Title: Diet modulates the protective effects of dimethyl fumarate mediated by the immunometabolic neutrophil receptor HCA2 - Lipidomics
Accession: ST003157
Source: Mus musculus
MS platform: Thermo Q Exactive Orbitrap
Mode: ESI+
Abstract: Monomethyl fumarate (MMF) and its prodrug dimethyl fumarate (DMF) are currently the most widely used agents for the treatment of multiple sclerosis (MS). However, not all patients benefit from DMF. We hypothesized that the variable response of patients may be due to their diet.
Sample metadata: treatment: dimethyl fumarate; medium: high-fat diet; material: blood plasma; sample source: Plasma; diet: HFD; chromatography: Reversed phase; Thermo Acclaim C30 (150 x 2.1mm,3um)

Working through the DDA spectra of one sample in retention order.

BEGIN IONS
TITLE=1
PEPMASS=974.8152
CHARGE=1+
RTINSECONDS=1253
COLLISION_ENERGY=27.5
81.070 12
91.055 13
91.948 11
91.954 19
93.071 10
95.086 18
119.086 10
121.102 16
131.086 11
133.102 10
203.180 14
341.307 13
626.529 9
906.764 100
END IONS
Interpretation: Ion formula C63H108NO6+; adduct and structure open.
Peaks: 906.764: C58H100NO6+ loss of C5H8; 341.307: C21H41O3+; 203.180: C15H23+; 133.102: C10H13+; 131.086: C10H11+; 121.102: C9H13+; 119.086: C9H11+; 95.086: C7H11+; 93.071: C7H9+; 91.055: C7H7+; 81.070: C6H9+

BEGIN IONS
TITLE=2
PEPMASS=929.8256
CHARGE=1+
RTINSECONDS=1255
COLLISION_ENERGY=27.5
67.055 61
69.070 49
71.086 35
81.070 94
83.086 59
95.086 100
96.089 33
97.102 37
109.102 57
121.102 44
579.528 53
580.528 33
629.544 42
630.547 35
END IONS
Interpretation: Ion formula C58H109N2O6+; adduct and structure open. This ion alone may not settle the call.
Peaks: 630.547: C40H72NO4+; 629.544: C36H73N2O6+; 580.528: C36H70NO4+; 121.102: C9H13+; 109.102: C8H13+; 97.102: C7H13+; 95.086: C7H11+; 83.086: C6H11+; 81.070: C6H9+; 71.086: C5H11+; 69.070: C5H9+; 67.055: C5H7+

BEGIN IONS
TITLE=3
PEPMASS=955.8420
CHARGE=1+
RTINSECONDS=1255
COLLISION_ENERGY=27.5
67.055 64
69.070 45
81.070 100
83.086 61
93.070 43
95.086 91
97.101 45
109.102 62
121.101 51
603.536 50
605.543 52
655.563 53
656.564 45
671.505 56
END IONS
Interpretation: Ion formula C60H111N2O6+; adduct and structure open. This ion alone may not settle the call.
Peaks: 656.564: C42H74NO4+; 121.101: C9H13+; 109.102: C8H13+; 97.101: C7H13+; 95.086: C7H11+; 93.070: C7H9+; 83.086: C6H11+; 81.070: C6H9+; 69.070: C5H9+; 67.055: C5H7+

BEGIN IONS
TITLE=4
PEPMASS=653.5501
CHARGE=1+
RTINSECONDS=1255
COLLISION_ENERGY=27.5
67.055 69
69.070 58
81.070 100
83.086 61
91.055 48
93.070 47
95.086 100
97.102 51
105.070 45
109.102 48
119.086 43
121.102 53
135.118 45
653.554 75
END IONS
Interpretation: Ion formula C43H73O4+; adduct and structure open. Class: Glycerolipids.
Peaks: 653.554: C43H73O4+ (precursor); 135.118: C10H15+; 121.102: C9H13+; 119.086: C9H11+; 109.102: C8H13+; 105.070: C8H9+; 97.102: C7H13+; 95.086: C7H11+; 93.070: C7H9+; 91.055: C7H7+; 83.086: C6H11+; 81.070: C6H9+; 69.070: C5H9+; 67.055: C5H7+

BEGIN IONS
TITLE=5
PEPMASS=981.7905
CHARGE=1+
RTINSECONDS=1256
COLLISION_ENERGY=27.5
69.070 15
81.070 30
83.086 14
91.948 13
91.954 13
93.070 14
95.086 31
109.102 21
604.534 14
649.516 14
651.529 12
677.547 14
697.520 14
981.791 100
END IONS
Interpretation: Best ion formula, uncertain: C63H106NaO6+.
Peaks: 981.791: C63H106NaO6+ (precursor); 697.520: C45H70NaO4+; 651.529: C41H72NaO4+; 649.516: C41H70NaO4+; 109.102: C8H13+; 95.086: C7H11+; 93.070: C7H9+; 83.086: C6H11+; 81.070: C6H9+; 69.070: C5H9+

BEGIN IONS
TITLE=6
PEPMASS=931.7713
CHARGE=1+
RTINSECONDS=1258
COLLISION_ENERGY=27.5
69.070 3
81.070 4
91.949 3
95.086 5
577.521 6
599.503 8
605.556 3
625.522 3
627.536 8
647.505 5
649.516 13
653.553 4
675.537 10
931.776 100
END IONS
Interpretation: Best ion formula, uncertain: C59H104NaO6+.
Peaks: 931.776: C59H104NaO6+ (precursor); 675.537: C43H72NaO4+; 647.505: C41H68NaO4+; 605.556: C39H73O4+; 95.086: C7H11+; 81.070: C6H9+; 69.070: C5H9+

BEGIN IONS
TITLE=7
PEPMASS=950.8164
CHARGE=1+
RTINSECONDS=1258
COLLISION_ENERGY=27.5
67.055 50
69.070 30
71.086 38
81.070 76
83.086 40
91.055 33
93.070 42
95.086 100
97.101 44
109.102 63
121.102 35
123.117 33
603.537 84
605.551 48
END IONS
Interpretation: Lipid: TG 58:7 (C61H104O6, [M+NH4]+). Sum composition; the individual chains are not resolved.
Peaks: 605.551: C39H73O4+; 603.537: C39H71O4+; 123.117: C9H15+; 121.102: C9H13+; 109.102: C8H13+; 97.101: C7H13+; 95.086: C7H11+; 93.070: C7H9+; 91.055: C7H7+; 83.086: C6H11+; 81.070: C6H9+; 71.086: C5H11+; 69.070: C5H9+; 67.055: C5H7+

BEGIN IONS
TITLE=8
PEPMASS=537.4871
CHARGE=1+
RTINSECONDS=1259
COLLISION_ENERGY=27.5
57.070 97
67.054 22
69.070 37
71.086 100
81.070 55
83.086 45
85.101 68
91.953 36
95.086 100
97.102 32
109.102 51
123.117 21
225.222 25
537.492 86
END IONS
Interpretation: Best ion formula, uncertain: C34H65O4+.
Peaks: 537.492: C34H65O4+ (precursor); 225.222: C15H29O+; 123.117: C9H15+; 109.102: C8H13+; 97.102: C7H13+; 95.086: C7H11+; 85.101: C6H13+; 83.086: C6H11+; 81.070: C6H9+; 71.086: C5H11+; 69.070: C5H9+; 67.054: C5H7+; 57.070: C4H9+

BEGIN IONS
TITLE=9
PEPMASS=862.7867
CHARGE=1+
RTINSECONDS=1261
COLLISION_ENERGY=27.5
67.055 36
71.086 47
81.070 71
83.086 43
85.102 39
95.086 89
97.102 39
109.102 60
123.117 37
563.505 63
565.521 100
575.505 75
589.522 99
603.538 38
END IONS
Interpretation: [M+NH4]+ of TG 51:2, C54H100O6 (rule-based lipid annotation).
Peaks: 603.538: C39H71O4+; 589.522: C38H69O4+; 575.505: C37H67O4+; 565.521: C36H69O4+; 563.505: C36H67O4+; 123.117: C9H15+; 109.102: C8H13+; 97.102: C7H13+; 95.086: C7H11+; 85.102: C6H13+; 83.086: C6H11+; 81.070: C6H9+; 71.086: C5H11+; 67.055: C5H7+

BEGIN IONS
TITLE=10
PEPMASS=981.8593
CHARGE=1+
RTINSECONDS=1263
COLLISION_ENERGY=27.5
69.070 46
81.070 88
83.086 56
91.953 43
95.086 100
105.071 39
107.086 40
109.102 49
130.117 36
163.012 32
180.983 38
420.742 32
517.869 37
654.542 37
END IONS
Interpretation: Ion formula C62H113N2O6+; adduct and structure open. This ion alone may not settle the call.
Peaks: 109.102: C8H13+; 107.086: C8H11+; 105.071: C8H9+; 95.086: C7H11+; 83.086: C6H11+; 81.070: C6H9+; 69.070: C5H9+

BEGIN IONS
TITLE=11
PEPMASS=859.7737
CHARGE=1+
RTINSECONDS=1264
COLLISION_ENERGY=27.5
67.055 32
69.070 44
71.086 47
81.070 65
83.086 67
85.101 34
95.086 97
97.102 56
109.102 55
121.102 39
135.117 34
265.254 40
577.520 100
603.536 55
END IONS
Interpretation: Ion C55H103O6+, likely [M+H]+ of C55H102O6; structure open.
Peaks: 603.536: C39H71O4+; 577.520: C37H69O4+; 265.254: C18H33O+; 135.117: C10H15+; 121.102: C9H13+; 109.102: C8H13+; 97.102: C7H13+; 95.086: C7H11+; 85.101: C6H13+; 83.086: C6H11+; 81.070: C6H9+; 71.086: C5H11+; 69.070: C5H9+; 67.055: C5H7+

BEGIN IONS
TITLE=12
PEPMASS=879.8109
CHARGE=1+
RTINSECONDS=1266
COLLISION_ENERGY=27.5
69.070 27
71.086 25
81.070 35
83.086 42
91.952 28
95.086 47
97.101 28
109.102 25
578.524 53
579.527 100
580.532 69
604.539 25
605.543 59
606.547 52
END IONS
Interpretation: Ion formula C54H107N2O6+; adduct and structure open. This ion alone may not settle the call.
Peaks: 606.547: C38H72NO4+; 580.532: C36H70NO4+; 109.102: C8H13+; 97.101: C7H13+; 95.086: C7H11+; 83.086: C6H11+; 81.070: C6H9+; 71.086: C5H11+; 69.070: C5H9+

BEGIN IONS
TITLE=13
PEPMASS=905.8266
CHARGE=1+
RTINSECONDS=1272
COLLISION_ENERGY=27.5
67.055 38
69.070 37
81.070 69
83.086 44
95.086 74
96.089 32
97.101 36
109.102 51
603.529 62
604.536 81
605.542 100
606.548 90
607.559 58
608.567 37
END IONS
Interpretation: Ion formula C56H109N2O6+; adduct and structure open. This ion alone may not settle the call.
Peaks: 608.567: C38H74NO4+; 606.548: C38H72NO4+; 604.536: C38H70NO4+; 603.529: C34H71N2O6+; 109.102: C8H13+; 97.101: C7H13+; 95.086: C7H11+; 83.086: C6H11+; 81.070: C6H9+; 69.070: C5H9+; 67.055: C5H7+

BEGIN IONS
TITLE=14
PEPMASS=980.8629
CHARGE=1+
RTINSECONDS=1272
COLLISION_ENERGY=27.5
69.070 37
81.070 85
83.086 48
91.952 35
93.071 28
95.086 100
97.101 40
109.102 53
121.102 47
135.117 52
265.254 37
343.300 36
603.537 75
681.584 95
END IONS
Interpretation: Lipid: TG 60:6 (C63H110O6, [M+NH4]+).
Peaks: 681.584: C45H77O4+; 603.537: C39H71O4+; 343.300: C24H39O+; 265.254: C18H33O+; 135.117: C10H15+; 121.102: C9H13+; 109.102: C8H13+; 97.101: C7H13+; 95.086: C7H11+; 93.071: C7H9+; 83.086: C6H11+; 81.070: C6H9+; 69.070: C5H9+

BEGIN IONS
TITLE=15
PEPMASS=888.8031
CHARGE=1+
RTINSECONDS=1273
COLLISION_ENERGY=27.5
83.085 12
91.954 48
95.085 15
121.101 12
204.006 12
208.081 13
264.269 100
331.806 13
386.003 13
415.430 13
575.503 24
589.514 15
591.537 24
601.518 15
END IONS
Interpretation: Ion formula C56H106NO6+; adduct and structure open.
Peaks: 601.518: C39H69O4+; 591.537: C38H71O4+; 575.503: C37H67O4+; 415.430: C30H55+; 264.269: C18H34N+; 208.081: C7H14NO6+; 121.101: C9H13+; 95.085: C7H11+; 83.085: C6H11+

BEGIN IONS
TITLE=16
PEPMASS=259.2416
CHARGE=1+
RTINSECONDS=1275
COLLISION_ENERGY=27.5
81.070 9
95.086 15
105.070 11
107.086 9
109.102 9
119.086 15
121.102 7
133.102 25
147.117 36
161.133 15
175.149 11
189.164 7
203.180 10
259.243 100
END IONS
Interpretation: Ion formula C19H31+; adduct and structure open.
Peaks: 259.243: C19H31+ (precursor); 203.180: C15H23+ loss of C4H8; 189.164: C14H21+ loss of C5H10; 175.149: C13H19+ loss of C6H12; 161.133: C12H17+ loss of C7H14; 147.117: C11H15+; 133.102: C10H13+; 121.102: C9H13+; 119.086: C9H11+; 109.102: C8H13+; 107.086: C8H11+; 105.070: C8H9+; 95.086: C7H11+; 81.070: C6H9+

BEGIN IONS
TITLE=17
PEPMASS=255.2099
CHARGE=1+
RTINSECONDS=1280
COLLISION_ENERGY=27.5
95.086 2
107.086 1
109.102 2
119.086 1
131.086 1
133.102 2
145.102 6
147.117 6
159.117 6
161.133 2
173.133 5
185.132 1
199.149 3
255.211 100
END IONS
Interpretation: Ion formula C19H27+; adduct and structure open. Class: Steroids and steroid derivatives.
Peaks: 255.211: C19H27+ (precursor); 199.149: C15H19+ loss of C4H8; 185.132: C14H17+ loss of C5H10; 173.133: C13H17+ loss of C6H10; 161.133: C12H17+ loss of C7H10; 159.117: C12H15+ loss of C7H12; 147.117: C11H15+; 145.102: C11H13+; 133.102: C10H13+; 131.086: C10H11+; 119.086: C9H11+; 109.102: C8H13+; 107.086: C8H11+; 95.086: C7H11+
Structure candidates for C19H30O2 [M+H-2H2O]+, most likely first: CC12C=CCC1C1C(O)CC3CC(O)CCC3(C)C1CC2: 10%; not listed: 90%

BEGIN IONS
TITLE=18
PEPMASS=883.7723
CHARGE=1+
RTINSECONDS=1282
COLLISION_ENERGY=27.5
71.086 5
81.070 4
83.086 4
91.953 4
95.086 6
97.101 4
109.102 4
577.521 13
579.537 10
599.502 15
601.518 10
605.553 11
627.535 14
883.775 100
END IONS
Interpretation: Ion C55H104NaO6+, likely [M+Na]+ of C55H104O6; structure open.
Peaks: 883.775: C55H104NaO6+ (precursor); 627.535: C39H72NaO4+; 599.502: C37H68NaO4+; 109.102: C8H13+; 97.101: C7H13+; 95.086: C7H11+; 83.086: C6H11+; 81.070: C6H9+; 71.086: C5H11+

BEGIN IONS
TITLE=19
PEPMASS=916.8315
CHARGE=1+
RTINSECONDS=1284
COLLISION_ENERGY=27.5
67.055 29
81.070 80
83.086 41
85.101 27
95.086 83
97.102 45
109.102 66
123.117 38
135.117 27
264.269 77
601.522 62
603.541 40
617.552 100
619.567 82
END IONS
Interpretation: Ion formula C58H110NO6+; adduct and structure open.
Peaks: 619.567: C40H75O4+; 617.552: C40H73O4+; 603.541: C39H71O4+; 601.522: C39H69O4+; 264.269: C18H34N+; 135.117: C10H15+; 123.117: C9H15+; 109.102: C8H13+; 97.102: C7H13+; 95.086: C7H11+; 85.101: C6H13+; 83.086: C6H11+; 81.070: C6H9+; 67.055: C5H7+

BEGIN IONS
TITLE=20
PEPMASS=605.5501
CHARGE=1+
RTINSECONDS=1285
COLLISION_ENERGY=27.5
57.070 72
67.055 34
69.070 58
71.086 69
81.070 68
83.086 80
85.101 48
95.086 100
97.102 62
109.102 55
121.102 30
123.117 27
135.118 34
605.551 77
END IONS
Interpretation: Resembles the [M+H-H2O]+ spectrum of DG 34:1 (m/z 577.5190); the precursor differs by +C2H4. Ion formula C39H73O4+. Most simply C2H4 more (chain two carbons longer, or two methyls), position undetermined. The link is tentative.
Peaks: 605.551: C39H73O4+ (precursor); 135.118: C10H15+; 123.117: C9H15+; 121.102: C9H13+; 109.102: C8H13+; 97.102: C7H13+; 95.086: C7H11+; 85.101: C6H13+; 83.086: C6H11+; 81.070: C6H9+; 71.086: C5H11+; 69.070: C5H9+; 67.055: C5H7+; 57.070: C4H9+

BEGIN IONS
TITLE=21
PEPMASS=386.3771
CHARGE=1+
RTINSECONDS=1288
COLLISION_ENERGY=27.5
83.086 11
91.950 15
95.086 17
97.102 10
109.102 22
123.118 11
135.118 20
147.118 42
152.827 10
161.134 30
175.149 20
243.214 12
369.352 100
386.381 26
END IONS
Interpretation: Ion formula C27H48N+; adduct and structure open. Class: Steroids and steroid derivatives.
Peaks: 386.381: C27H48N+ (precursor); 369.352: C27H45+ loss of NH3; 175.149: C13H19+; 161.134: C12H17+; 147.118: C11H15+; 135.118: C10H15+; 123.118: C9H15+; 109.102: C8H13+; 97.102: C7H13+; 95.086: C7H11+; 83.086: C6H11+

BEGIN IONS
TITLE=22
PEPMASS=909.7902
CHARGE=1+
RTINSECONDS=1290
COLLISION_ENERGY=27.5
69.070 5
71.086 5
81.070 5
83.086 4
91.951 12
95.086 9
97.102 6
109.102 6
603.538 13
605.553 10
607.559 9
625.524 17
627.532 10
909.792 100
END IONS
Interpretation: Ion C59H105O6+, likely [M+H]+ of C59H104O6; structure open.
Peaks: 909.792: C59H105O6+ (precursor); 627.532: C41H71O4+; 625.524: C41H69O4+; 605.553: C39H73O4+; 603.538: C39H71O4+; 109.102: C8H13+; 97.102: C7H13+; 95.086: C7H11+; 83.086: C6H11+; 81.070: C6H9+; 71.086: C5H11+; 69.070: C5H9+

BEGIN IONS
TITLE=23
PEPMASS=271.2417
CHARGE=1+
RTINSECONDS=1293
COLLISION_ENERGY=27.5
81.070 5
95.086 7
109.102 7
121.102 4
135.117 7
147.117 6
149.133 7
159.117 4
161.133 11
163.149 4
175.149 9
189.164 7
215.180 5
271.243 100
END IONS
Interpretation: Ion formula C20H31+; adduct and structure open.
Peaks: 271.243: C20H31+ (precursor); 215.180: C16H23+ loss of C4H8; 189.164: C14H21+ loss of C6H10; 175.149: C13H19+ loss of C7H12; 163.149: C12H19+; 161.133: C12H17+; 159.117: C12H15+; 149.133: C11H17+; 147.117: C11H15+; 135.117: C10H15+; 121.102: C9H13+; 109.102: C8H13+; 95.086: C7H11+; 81.070: C6H9+

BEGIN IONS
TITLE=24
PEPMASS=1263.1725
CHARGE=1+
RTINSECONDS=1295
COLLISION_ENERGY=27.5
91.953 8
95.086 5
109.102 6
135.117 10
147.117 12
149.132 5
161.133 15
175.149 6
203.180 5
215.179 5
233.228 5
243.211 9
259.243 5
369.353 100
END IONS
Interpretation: Lipid CE 16:1 (C43H74O2, [2M+NH4]+); chains and positions are not fixed. This ion alone may not settle the call.
Peaks: 369.353: C27H45+; 259.243: C19H31+; 243.211: C18H27+; 233.228: C17H29+; 215.179: C16H23+; 203.180: C15H23+; 175.149: C13H19+; 161.133: C12H17+; 149.132: C11H17+; 147.117: C11H15+; 135.117: C10H15+; 109.102: C8H13+; 95.086: C7H11+

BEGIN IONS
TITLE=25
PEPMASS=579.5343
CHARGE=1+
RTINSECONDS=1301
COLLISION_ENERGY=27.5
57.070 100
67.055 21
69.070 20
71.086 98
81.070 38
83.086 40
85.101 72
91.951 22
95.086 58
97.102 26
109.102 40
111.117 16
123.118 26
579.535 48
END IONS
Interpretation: Ion formula C37H71O4+; adduct and structure open. Class: Glycerolipids.
Peaks: 579.535: C37H71O4+ (precursor); 123.118: C9H15+; 111.117: C8H15+; 109.102: C8H13+; 97.102: C7H13+; 95.086: C7H11+; 85.101: C6H13+; 83.086: C6H11+; 81.070: C6H9+; 71.086: C5H11+; 69.070: C5H9+; 67.055: C5H7+; 57.070: C4H9+

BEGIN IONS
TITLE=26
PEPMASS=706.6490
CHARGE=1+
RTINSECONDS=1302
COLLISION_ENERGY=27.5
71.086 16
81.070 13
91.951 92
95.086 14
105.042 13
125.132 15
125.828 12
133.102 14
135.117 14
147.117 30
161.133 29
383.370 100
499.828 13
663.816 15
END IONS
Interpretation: [M+NH4]+ of C48H80O2: SE 28:1/20:3, CCCCCC=CCC=CCC=CCCCCCCC(=O)OC1CCC2(C)C(=CCC3C2CCC2(C)C(C(C)CCC(C)C(C)C)CCC32)C1, or an isomer much like it.
Peaks: 383.370: C28H47+; 161.133: C12H17+; 147.117: C11H15+; 135.117: C10H15+; 133.102: C10H13+; 125.132: C9H17+; 95.086: C7H11+; 81.070: C6H9+; 71.086: C5H11+
Structure candidates for C48H80O2 [M+NH4]+, most likely first: CCCCCC=CCC=CCCCCCCCCCC(=O)OC1CCC2(C)C(=CCC3C2CCC2(C)C(C(C)C=CC(C)C(C)C)CCC32)C1: 29%; SE 28:1/20:3, CCC=CCC=CCC=CCCCCCCCCCC(=O)OC1CCC2(C)C(=CCC3C2CCC2(C)C(C(C)CCC(C)C(C)C)CCC32)C1: 18%; SE 29:1/19:3, CCC=CCC=CCC=CCCCCCCCCC(=O)OC1CCC2(C)C(=CCC3C2CCC2(C)C(C(C)CCC(CC)C(C)C)CCC32)C1: 8%; CCCCCC=CCC=CCC=CCC=CCCCC(=O)OC1CCC2(C)C(CCC3C2CCC2(C)C(C(C)CCC(C)C(C)C)CCC32)C1: 6%; not listed: 39%

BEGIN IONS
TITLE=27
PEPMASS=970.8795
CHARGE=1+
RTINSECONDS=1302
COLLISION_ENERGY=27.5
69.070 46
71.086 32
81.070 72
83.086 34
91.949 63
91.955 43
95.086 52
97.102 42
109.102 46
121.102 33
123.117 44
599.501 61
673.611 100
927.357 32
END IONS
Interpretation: Ion formula C62H116NO6+; adduct and structure open.
Peaks: 673.611: C44H81O4+; 599.501: C39H67O4+; 123.117: C9H15+; 121.102: C9H13+; 109.102: C8H13+; 97.102: C7H13+; 95.086: C7H11+; 83.086: C6H11+; 81.070: C6H9+; 71.086: C5H11+; 69.070: C5H9+

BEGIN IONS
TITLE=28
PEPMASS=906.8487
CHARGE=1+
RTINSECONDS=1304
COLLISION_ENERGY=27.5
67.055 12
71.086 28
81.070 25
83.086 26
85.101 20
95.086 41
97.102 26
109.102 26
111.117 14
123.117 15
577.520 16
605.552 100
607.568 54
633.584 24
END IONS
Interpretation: Level 3: TG 54:1 | C57H108O6 | [M+NH4]+.
Peaks: 633.584: C41H77O4+; 607.568: C39H75O4+; 605.552: C39H73O4+; 577.520: C37H69O4+; 123.117: C9H15+; 111.117: C8H15+; 109.102: C8H13+; 97.102: C7H13+; 95.086: C7H11+; 85.101: C6H13+; 83.086: C6H11+; 81.070: C6H9+; 71.086: C5H11+; 67.055: C5H7+

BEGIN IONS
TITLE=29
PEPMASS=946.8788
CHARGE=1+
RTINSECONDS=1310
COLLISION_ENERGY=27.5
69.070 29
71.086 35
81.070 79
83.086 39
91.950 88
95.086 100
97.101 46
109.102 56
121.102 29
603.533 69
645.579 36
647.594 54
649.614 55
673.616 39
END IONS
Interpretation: triacylglycerol; TG 57:2; C60H112O6; [M+NH4]+.
Peaks: 673.616: C44H81O4+; 649.614: C42H81O4+; 647.594: C42H79O4+; 645.579: C42H77O4+; 603.533: C39H71O4+; 121.102: C9H13+; 109.102: C8H13+; 97.101: C7H13+; 95.086: C7H11+; 83.086: C6H11+; 81.070: C6H9+; 71.086: C5H11+; 69.070: C5H9+

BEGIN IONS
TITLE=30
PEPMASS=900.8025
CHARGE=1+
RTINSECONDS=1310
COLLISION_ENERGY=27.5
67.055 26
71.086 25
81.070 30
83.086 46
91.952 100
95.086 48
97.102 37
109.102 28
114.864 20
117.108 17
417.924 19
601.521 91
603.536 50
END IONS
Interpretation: [M+NH4]+ of TG 54:4, C57H102O6 (rule-based lipid annotation).
Peaks: 603.536: C39H71O4+; 601.521: C39H69O4+; 109.102: C8H13+; 97.102: C7H13+; 95.086: C7H11+; 83.086: C6H11+; 81.070: C6H9+; 71.086: C5H11+; 67.055: C5H7+

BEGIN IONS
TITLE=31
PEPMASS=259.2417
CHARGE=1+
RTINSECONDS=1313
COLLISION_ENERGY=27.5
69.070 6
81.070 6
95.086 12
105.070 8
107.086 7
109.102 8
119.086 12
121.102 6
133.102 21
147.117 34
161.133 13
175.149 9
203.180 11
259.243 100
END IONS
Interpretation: Ion formula C19H31+; adduct and structure open.
Peaks: 259.243: C19H31+ (precursor); 203.180: C15H23+ loss of C4H8; 175.149: C13H19+ loss of C6H12; 161.133: C12H17+ loss of C7H14; 147.117: C11H15+; 133.102: C10H13+; 121.102: C9H13+; 119.086: C9H11+; 109.102: C8H13+; 107.086: C8H11+; 105.070: C8H9+; 95.086: C7H11+; 81.070: C6H9+; 69.070: C5H9+

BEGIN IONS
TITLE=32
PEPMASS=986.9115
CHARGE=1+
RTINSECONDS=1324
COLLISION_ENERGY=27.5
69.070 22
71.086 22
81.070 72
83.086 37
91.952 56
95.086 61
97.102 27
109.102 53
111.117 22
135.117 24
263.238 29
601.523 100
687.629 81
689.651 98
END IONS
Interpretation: Level 3: TG 60:3 | C63H116O6 | [M+NH4]+. Only the total of carbons and double bonds is known.
Peaks: 689.651: C45H85O4+; 687.629: C45H83O4+; 601.523: C39H69O4+; 263.238: C18H31O+; 135.117: C10H15+; 111.117: C8H15+; 109.102: C8H13+; 97.102: C7H13+; 95.086: C7H11+; 83.086: C6H11+; 81.070: C6H9+; 71.086: C5H11+; 69.070: C5H9+

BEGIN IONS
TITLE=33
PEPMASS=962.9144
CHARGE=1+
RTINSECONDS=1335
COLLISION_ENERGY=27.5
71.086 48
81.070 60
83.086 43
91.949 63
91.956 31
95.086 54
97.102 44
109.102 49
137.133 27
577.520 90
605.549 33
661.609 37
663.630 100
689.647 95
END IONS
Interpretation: [M+NH4]+ of TG 58:1, C61H116O6 (rule-based lipid annotation). Only the total of carbons and double bonds is known.
Peaks: 689.647: C45H85O4+; 663.630: C43H83O4+; 605.549: C39H73O4+; 577.520: C37H69O4+; 137.133: C10H17+; 109.102: C8H13+; 97.102: C7H13+; 95.086: C7H11+; 83.086: C6H11+; 81.070: C6H9+; 71.086: C5H11+

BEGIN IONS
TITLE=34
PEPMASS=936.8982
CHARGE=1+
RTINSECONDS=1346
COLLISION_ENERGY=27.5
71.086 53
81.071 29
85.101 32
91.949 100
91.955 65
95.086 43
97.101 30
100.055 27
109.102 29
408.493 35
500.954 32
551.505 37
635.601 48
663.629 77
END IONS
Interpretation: triacylglycerol; TG 56:0; C59H114O6; [M+NH4]+. Only the total of carbons and double bonds is known.
Peaks: 663.629: C43H83O4+; 635.601: C41H79O4+; 551.505: C35H67O4+; 109.102: C8H13+; 97.101: C7H13+; 95.086: C7H11+; 85.101: C6H13+; 81.071: C6H9+; 71.086: C5H11+

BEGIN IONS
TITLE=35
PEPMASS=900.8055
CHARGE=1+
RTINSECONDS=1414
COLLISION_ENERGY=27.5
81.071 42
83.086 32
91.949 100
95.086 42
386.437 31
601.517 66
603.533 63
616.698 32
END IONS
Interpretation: Lipid: TG 54:4 (C57H102O6, [M+NH4]+). Sum composition; the individual chains are not resolved.
Peaks: 603.533: C39H71O4+; 601.517: C39H69O4+; 95.086: C7H11+; 83.086: C6H11+; 81.071: C6H9+
